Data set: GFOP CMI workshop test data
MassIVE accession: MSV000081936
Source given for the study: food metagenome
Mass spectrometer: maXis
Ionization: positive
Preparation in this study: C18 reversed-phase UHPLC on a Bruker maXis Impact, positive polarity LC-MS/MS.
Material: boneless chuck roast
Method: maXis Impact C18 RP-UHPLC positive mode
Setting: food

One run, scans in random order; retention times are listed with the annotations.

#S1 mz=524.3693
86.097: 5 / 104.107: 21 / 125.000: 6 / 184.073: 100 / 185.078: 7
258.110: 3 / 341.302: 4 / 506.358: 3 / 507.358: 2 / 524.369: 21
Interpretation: lysophosphatidylcholine; LPC 18:0; C26H54NO7P; [M+H]+. RT 7.66 min.
Peak formulas, by exact mass: 86.097: C5H12N+; 104.107: C5H14NO+; 125.000: C2H6O4P+; 184.073: C5H15NO4P+; 341.302: C21H41O3+ (C5H14NO4P lost); 524.369: precursor

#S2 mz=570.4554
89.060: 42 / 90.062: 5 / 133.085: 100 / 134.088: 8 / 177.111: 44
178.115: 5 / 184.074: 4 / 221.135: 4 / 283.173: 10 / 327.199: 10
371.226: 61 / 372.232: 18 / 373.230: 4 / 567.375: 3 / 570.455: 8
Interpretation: C29H64NO9+; most likely C29H60O9 as [M+NH4]+. No structure assigned. Likely class: Organooxygen compounds. RT 8.10 min.
Peak formulas, by exact mass: 89.060: C4H9O2+; 133.085: C6H13O3+; 177.111: C8H17O4+; 283.173: C12H27O7+; 327.199: C14H31O8+; 371.226: C16H35O9+ (C13H29N lost); 570.455: precursor
Possible structures for C29H60O9 [M+NH4]+ (probability): CCCCCCCCCCCC(C)OCCOCCOCCOCCOCCOCCOCCOCCO, p=0.26; CCCCCCCCCCCCCOCCOCCOCCOCCOCCOCCOCCOCCO, p=0.14; CCCCCCCCCCC(CC)OCCOCCOCCOCCOCCOCCOCCOCCO (in silico), p=0.04; CCCCCCC(CCCCCC)OCCOCCOCCOCCOCCOCCOCCOCCO (in silico), p=0.03; none of these, p=0.53

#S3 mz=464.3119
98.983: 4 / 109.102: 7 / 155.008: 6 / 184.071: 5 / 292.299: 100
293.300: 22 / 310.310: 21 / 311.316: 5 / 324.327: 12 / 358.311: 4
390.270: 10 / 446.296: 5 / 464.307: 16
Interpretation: C23H47NO6P+; most likely C23H46NO6P as [M+H]+. No structure assigned. Likely class: Glycerophospholipids. RT 7.39 min.
Peak formulas, by exact mass: 109.102: C8H13+; 292.299: C20H38N+ (C3H9O6P lost); 310.310: C20H40NO+ (C3H7O5P lost); 324.327: C21H42NO+ (C2H5O5P lost)
Possible structures for C23H46NO6P [M+H]+ (probability): CCCCCC=CCC=CCCCCCCCCNCCOP(=O)(O)OCC(O)CO (in silico), p=0.14; none of these, p=0.86

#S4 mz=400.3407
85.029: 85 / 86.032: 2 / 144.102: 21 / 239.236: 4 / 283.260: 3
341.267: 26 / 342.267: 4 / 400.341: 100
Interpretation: Fragments are those of a acylcarnitine. Mass fits CAR 16:0, C23H45NO4, as [M+H]+. Branching and the place of the chain on the backbone are not determined. RT 7.39 min.
Peak formulas, by exact mass: 85.029: C4H5O2+; 144.102: C7H14NO2+; 239.236: C16H31O+ (C7H15NO3 lost); 341.267: C20H37O4+ (C3H9N lost); 400.341: precursor

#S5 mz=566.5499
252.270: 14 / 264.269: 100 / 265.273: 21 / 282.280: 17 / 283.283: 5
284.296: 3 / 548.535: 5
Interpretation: Level 3: Cer 18:1;O2/18:0 | C36H71NO3 | [M+H]+. RT 12.11 min.
Peak formulas, by exact mass: 252.270: C17H34N+; 264.269: C18H34N+; 282.280: C18H36NO+; 548.535: C36H70NO2+ (H2O lost)

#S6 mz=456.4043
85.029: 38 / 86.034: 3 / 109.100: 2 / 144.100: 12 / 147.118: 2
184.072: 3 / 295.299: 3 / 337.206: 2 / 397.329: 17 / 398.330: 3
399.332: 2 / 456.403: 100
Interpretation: Level 3: CAR 20:0 | C27H53NO4 | [M+H]+. RT 8.70 min.
Peak formulas, by exact mass: 85.029: C4H5O2+; 109.100: C8H13+; 144.100: C7H14NO2+; 147.118: C11H15+; 295.299: C20H39O+ (C7H15NO3 lost); 397.329: C24H45O4+ (C3H9N lost); 456.403: precursor

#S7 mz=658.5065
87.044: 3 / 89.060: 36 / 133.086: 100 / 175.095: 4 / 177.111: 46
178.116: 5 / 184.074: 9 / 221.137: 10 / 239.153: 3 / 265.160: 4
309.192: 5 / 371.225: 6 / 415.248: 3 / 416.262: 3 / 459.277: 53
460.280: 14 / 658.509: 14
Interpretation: C33H72NO11+; most likely C33H68O11 as [M+NH4]+. No structure assigned. Likely class: Organooxygen compounds. RT 8.07 min.
Peak formulas, by exact mass: 89.060: C4H9O2+; 133.086: C6H13O3+; 177.111: C8H17O4+; 221.137: C10H21O5+; 309.192: C14H29O7+; 371.225: C16H35O9+; 459.277: C20H43O11+ (C13H29N lost); 658.509: precursor
Possible structures for C33H68O11 [M+NH4]+ (probability): CCCCCCCCCCCC(C)OCCOCCOCCOCCOCCOCCOCCOCCOCCOCCO, p=0.13; C13-Alcohol-10-ethoxylate, CCCCCCCCCCCCCOCCOCCOCCOCCOCCOCCOCCOCCOCCOCCO, p=0.11; none of these, p=0.76

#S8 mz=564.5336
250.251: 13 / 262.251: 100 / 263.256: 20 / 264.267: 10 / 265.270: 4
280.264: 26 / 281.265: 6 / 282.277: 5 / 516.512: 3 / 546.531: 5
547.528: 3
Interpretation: C36H70NO3+; most likely C36H69NO3 as [M+H]+. No structure assigned. Likely class: Sphingolipids. RT 11.46 min.
Peak formulas, by exact mass: 250.251: C17H32N+; 262.251: C18H32N+; 264.267: C18H34N+; 280.264: C18H34NO+; 282.277: C18H36NO+

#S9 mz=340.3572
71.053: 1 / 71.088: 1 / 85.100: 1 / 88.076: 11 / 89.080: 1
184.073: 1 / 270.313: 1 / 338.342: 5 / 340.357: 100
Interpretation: C22H46NO+; most likely C22H45NO as [M+H]+. No structure assigned. RT 10.01 min.
Peak formulas, by exact mass: 85.100: C6H13+; 88.076: C4H10NO+; 270.313: C18H40N+ (C4H6O lost); 340.357: precursor
Possible structures for C22H45NO [M+H]+ (probability): N-octadecylbutanamide, CCCCCCCCCCCCCCCCCCNC(=O)CCC, p=0.11; 4-octadecylmorpholine, CCCCCCCCCCCCCCCCCCN1CCOCC1, p=0.06; 2-methyl-N-octadecylpropanamide, CCCCCCCCCCCCCCCCCCNC(=O)C(C)C, p=0.03; none of these, p=0.80

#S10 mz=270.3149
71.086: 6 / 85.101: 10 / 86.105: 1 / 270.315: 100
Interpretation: The ion is C18H40N+. Likely class: Organonitrogen compounds. RT 7.85 min.
Peak formulas, by exact mass: 71.086: C5H11+ (C13H29N lost); 85.101: C6H13+ (C12H27N lost); 270.315: precursor

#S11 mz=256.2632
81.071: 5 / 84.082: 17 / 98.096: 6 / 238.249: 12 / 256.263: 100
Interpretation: The ion is C16H34NO+. RT 9.19 min.
Peak formulas, by exact mass: 81.071: C6H9+ (C10H25NO lost); 84.082: C5H10N+ (C11H24O lost); 98.096: C6H12N+ (C10H22O lost); 256.263: precursor

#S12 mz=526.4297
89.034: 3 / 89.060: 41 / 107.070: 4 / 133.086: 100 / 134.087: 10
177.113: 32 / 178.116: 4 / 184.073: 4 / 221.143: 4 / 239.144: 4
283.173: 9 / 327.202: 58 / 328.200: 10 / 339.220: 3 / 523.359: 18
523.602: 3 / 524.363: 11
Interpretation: C27H60NO8+; most likely C27H56O8 as [M+NH4]+. No structure assigned. Likely class: Organooxygen compounds. RT 8.12 min.
Peak formulas, by exact mass: 283.173: C12H27O7+; 327.202: C14H31O8+ (C13H29N lost)
Possible structures for C27H56O8 [M+NH4]+ (probability): CCCCCCCCCCCCCOCCOCCOCCOCCOCCOCCOCCO, p=0.19; CCCCCCCCCCCC(C)OCCOCCOCCOCCOCCOCCOCCO (in silico), p=0.10; none of these, p=0.71

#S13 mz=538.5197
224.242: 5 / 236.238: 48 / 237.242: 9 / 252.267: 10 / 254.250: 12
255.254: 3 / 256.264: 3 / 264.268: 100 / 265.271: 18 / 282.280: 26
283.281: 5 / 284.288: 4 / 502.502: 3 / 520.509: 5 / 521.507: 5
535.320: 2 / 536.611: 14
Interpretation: ceramide; Cer 34:1;O2; C34H67NO3; [M+H]+. Sum composition; the individual chains are not resolved. RT 11.38 min.
Peak formulas, by exact mass: 236.238: C16H30N+; 252.267: C17H34N+; 264.268: C18H34N+; 282.280: C18H36NO+; 520.509: C34H66NO2+ (H2O lost)

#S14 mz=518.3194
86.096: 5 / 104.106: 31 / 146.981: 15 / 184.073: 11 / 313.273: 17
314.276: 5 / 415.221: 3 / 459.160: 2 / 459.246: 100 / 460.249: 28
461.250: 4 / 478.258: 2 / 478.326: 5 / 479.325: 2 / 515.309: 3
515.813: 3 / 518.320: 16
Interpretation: C24H50NO7P, [M+Na]+: LPC 16:0 or an isomer (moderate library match). The spectrum gives chain length, not branching or attachment site. Compound class: lysophosphatidylcholine. RT 7.01 min.
Peak formulas, by exact mass: 86.096: C5H12N+; 104.106: C5H14NO+; 146.981: C2H5NaO4P+; 313.273: C19H37O3+; 415.221: C19H37NaO6P+ (C5H13NO lost); 459.246: C21H41NaO7P+ (C3H9N lost)

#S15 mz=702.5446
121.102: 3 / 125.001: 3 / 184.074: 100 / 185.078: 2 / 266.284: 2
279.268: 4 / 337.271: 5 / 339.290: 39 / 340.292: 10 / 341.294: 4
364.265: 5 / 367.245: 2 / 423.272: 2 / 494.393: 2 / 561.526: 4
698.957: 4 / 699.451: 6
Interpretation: The ion is C39H77NO7P+. Likely class: Glycerophospholipids. RT 10.00 min.
Peak formulas, by exact mass: 184.074: C5H15NO4P+; 337.271: C21H37O3+; 339.290: C21H39O3+; 364.265: C25H34NO+

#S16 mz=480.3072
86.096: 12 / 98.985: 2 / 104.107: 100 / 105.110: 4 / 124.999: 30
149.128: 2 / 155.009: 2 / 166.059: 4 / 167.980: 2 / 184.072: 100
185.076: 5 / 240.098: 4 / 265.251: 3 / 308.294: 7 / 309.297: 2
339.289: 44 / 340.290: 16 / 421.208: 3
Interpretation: The ion is C23H47NO7P+. Likely class: Glycerophospholipids. RT 7.15 min.
Peak formulas, by exact mass: 86.096: C5H12N+; 104.107: C5H14NO+; 124.999: C2H6O4P+; 184.072: C5H15NO4P+; 240.098: C8H19NO5P+; 308.294: C20H38NO+ (C3H9O6P lost); 339.289: C21H39O3+ (C2H8NO4P lost)

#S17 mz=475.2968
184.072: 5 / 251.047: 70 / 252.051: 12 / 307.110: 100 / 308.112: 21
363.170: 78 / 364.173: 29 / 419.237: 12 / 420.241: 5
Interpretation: C28H44O4P+; most likely C28H43O4P as [M+H]+. No structure assigned. Likely class: Organic phosphoric acids and derivatives. RT 8.32 min.
Peak formulas, by exact mass: 307.110: C16H20O4P+ (C12H24 lost); 363.170: C20H28O4P+ (C8H16 lost); 419.237: C24H36O4P+ (C4H8 lost)
Possible structures for C28H43O4P [M+H]+ (probability): bis(2,4-ditert-butylphenyl) hydrogen phosphate, CC(C)(C)c1ccc(OP(=O)(O)Oc2ccc(C(C)(C)C)cc2C(C)(C)C)c(C(C)(C)C)c1, p=0.30; bis(2,6-ditert-butylphenyl) hydrogen phosphate, CC(C)(C)c1cccc(C(C)(C)C)c1OP(=O)(O)Oc1c(C(C)(C)C)cccc1C(C)(C)C, p=0.07; CC(C)(C)CC(C)(C)c1ccc(OP(=O)(O)Oc2ccc(C(C)(C)CC(C)(C)C)cc2)cc1, p=0.04; bis(3,5-ditert-butylphenyl) hydrogen phosphate, CC(C)(C)c1cc(OP(=O)(O)Oc2cc(C(C)(C)C)cc(C(C)(C)C)c2)cc(C(C)(C)C)c1, p=0.03; none of these, p=0.56

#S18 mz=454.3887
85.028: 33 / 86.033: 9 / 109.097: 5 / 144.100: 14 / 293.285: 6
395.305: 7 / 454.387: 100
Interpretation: The ion is C27H52NO4+. Likely class: Fatty Acyls. RT 8.17 min.
Peak formulas, by exact mass: 85.028: C4H5O2+; 293.285: C20H37O+ (C7H15NO3 lost); 454.387: precursor

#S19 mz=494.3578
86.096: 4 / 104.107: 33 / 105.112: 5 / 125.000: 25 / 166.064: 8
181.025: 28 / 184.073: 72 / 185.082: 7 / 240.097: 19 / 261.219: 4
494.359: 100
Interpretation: C25H53NO6P+; most likely C25H52NO6P as [M+H]+. No structure assigned. Likely class: Glycerophospholipids. RT 7.43 min.
Peak formulas, by exact mass: 86.096: C5H12N+; 104.107: C5H14NO+; 125.000: C2H6O4P+; 181.025: C5H10O5P+; 184.073: C5H15NO4P+; 261.219: C18H29O+; 494.359: precursor

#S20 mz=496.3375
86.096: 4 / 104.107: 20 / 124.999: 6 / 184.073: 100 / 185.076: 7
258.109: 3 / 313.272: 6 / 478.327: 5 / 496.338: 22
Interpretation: lysophosphatidylcholine; LPC 16:0; C24H50NO7P; [M+H]+. RT 7.00 min.
Peak formulas, by exact mass: 104.107: C5H14NO+; 124.999: C2H6O4P+; 184.073: C5H15NO4P+; 313.272: C19H37O3+ (C5H14NO4P lost); 478.327: C24H49NO6P+ (H2O lost); 496.338: precursor

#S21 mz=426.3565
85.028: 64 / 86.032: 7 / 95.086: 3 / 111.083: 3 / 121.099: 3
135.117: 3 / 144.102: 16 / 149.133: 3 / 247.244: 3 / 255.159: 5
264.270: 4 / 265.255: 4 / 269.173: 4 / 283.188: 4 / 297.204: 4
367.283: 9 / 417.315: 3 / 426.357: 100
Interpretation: CAR 18:1, C25H47NO4, [M+H]+; acylcarnitine by its class-specific fragments. RT 7.55 min.
Peak formulas, by exact mass: 85.028: C4H5O2+; 95.086: C7H11+; 135.117: C10H15+; 144.102: C7H14NO2+; 255.159: C14H23O4+ (C11H25N lost); 264.270: C18H34N+ (C7H14O4 lost); 269.173: C15H25O4+ (C10H23N lost); 283.188: C16H27O4+ (C9H21N lost); 297.204: C17H29O4+ (C8H19N lost); 367.283: C22H39O4+ (C3H9N lost); 426.357: precursor

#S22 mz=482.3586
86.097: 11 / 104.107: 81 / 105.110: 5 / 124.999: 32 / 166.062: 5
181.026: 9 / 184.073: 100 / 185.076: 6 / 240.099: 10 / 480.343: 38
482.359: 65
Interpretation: Tentative: LPC O-16:0 (C24H52NO6P, [M+H]+). Compound class: ether lysophosphatidylcholine. RT 7.17 min.
Peak formulas, by exact mass: 86.097: C5H12N+; 104.107: C5H14NO+; 124.999: C2H6O4P+; 166.062: C5H13NO3P+; 184.073: C5H15NO4P+; 482.359: precursor

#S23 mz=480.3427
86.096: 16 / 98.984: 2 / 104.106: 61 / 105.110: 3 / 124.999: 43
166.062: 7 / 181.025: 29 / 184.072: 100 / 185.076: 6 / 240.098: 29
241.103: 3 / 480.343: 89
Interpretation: The ion is C24H51NO6P+. Likely class: Glycerophospholipids. RT 7.20 min.
Peak formulas, by exact mass: 86.096: C5H12N+; 104.106: C5H14NO+; 124.999: C2H6O4P+; 166.062: C5H13NO3P+; 181.025: C5H10O5P+; 184.072: C5H15NO4P+; 240.098: C8H19NO5P+; 480.343: precursor

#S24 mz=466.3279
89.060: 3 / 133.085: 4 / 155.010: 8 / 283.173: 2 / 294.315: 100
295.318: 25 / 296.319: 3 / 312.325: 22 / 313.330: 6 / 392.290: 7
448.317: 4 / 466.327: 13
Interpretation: C23H49NO6P+; most likely C23H48NO6P as [M+H]+. No structure assigned. Likely class: Glycerophospholipids. RT 7.77 min.
Peak formulas, by exact mass: 155.010: C3H8O5P+; 294.315: C20H40N+ (C3H9O6P lost); 312.325: C20H42NO+ (C3H7O5P lost); 392.290: C20H43NO4P+ (C3H6O2 lost); 448.317: C23H47NO5P+ (H2O lost); 466.327: precursor
Possible structures for C23H48NO6P [M+H]+ (probability): CCCCCCCCC=CCCCCCCCCNCCOP(=O)(O)OCC(O)CO (in silico), p=0.09; none of these, p=0.91

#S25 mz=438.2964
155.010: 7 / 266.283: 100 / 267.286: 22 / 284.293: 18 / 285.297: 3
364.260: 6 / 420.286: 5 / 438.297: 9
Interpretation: [M+H]+ of LPE O-16:1, C21H44NO6P; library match, given at the level the spectrum supports. Double-bond position and branching are not determined. Belongs to ether lysophosphatidylethanolamine. RT 7.14 min.
Peak formulas, by exact mass: 155.010: C3H8O5P+; 266.283: C18H36N+ (C3H9O6P lost); 284.293: C18H38NO+ (C3H7O5P lost); 364.260: C18H39NO4P+ (C3H6O2 lost); 420.286: C21H43NO5P+ (H2O lost); 438.297: precursor

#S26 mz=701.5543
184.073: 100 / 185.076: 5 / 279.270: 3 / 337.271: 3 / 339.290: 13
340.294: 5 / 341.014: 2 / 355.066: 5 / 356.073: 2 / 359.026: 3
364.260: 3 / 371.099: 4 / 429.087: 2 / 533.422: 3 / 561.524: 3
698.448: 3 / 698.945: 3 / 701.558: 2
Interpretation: Lipid: SM 34:2;O2 (C39H77N2O6P, [M+H]+). Sum composition; the individual chains are not resolved. RT 10.04 min.
Peak formulas, by exact mass: 184.073: C5H15NO4P+; 701.558: precursor
